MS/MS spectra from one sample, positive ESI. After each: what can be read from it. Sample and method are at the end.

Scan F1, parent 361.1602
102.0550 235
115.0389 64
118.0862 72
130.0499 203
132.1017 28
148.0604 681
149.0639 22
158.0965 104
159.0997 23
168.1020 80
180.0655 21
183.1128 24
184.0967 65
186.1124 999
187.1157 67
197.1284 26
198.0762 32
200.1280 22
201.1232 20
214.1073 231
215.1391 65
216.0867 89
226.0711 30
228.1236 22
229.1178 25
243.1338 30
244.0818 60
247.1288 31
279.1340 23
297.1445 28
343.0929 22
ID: Ion C15H25N2O8+, likely [M+H]+ of C15H24N2O8; structure open. Class: Carboxylic acids and derivatives. Elutes at 2.0 min.
Peak formulas, by exact mass: m/z 102.0550 C4H8NO2+ | m/z 115.0389 C5H7O3+ | m/z 118.0862 C5H12NO2+ | m/z 130.0499 C5H8NO3+ | m/z 148.0604 C5H10NO4+ | m/z 158.0965 C11H12N+ | m/z 168.1020 C9H14NO2+ | m/z 184.0967 C9H14NO3+ | m/z 186.1124 C9H16NO3+ | m/z 214.1073 C10H16NO4+ | m/z 215.1391 C10H19N2O3+ | m/z 216.0867 C9H14NO5+ | m/z 244.0818 C10H14NO6+

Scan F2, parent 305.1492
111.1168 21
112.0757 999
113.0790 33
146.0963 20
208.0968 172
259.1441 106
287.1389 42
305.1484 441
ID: Ion C16H21N2O4+, likely [M+H]+ of C16H20N2O4; structure open. Class: Carboxylic acids and derivatives. Elutes at 2.0 min.
Possible structures for C16H20N2O4 [M+H]+ (probability): CC(=O)N1CCCC1C(=O)NC(Cc1ccccc1)C(=O)O: 0.23 | CC(=O)NC(Cc1ccccc1)C(=O)N1CCCC1C(=O)O: 0.04 | not listed: 0.73
Peak formulas, by exact mass: m/z 112.0757 C6H10NO+ | m/z 208.0968 C11H14NO3+ (C5H7NO lost) | m/z 259.1441 C15H19N2O2+ (CH2O2 lost) | m/z 287.1389 C16H19N2O3+ (H2O lost) | m/z 305.1484 precursor

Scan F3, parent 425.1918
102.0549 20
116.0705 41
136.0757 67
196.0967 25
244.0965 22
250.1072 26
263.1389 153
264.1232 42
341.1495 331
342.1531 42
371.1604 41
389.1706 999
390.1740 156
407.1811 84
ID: Ion C20H29N2O8+, likely [M+H]+ of C20H28N2O8; structure open. Class: Carboxylic acids and derivatives. Elutes at 2.1 min.
Possible structures for C20H28N2O8 [M+H]+ (probability): O=C(O)C(Cc1ccccc1)NC(=O)C1CCCN1CC(=O)C(O)C(O)C(O)CO (in silico): 0.07 | O=C(O)C(Cc1ccccc1)NC(=O)C1CCCN1CC1(O)OC(CO)C(O)C1O (in silico): 0.06 | not listed: 0.87
Peak formulas, by exact mass: m/z 116.0705 C5H10NO2+ | m/z 136.0757 C8H10NO+ | m/z 263.1389 C14H19N2O3+ | m/z 264.1232 C14H18NO4+ | m/z 341.1495 C19H21N2O4+ (CH8O4 lost) | m/z 371.1604 C20H23N2O5+ (3 H2O lost) | m/z 389.1706 C20H25N2O6+ (2 H2O lost) | m/z 407.1811 C20H27N2O7+ (H2O lost)

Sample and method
Organism or sample type: Streptomyces sp. BK438
Instrument: Q Exactive
Preparation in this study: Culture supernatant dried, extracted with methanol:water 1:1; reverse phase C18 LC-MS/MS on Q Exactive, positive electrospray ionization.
Sample: strain: Streptomyces sp. BK438; medium: R2A; extract: methanol-water (1:1); material: culture supernatant; method: C18 reverse phase, positive mode, Q Exactive
Title: Populus trees 153 microbial isolates
Repository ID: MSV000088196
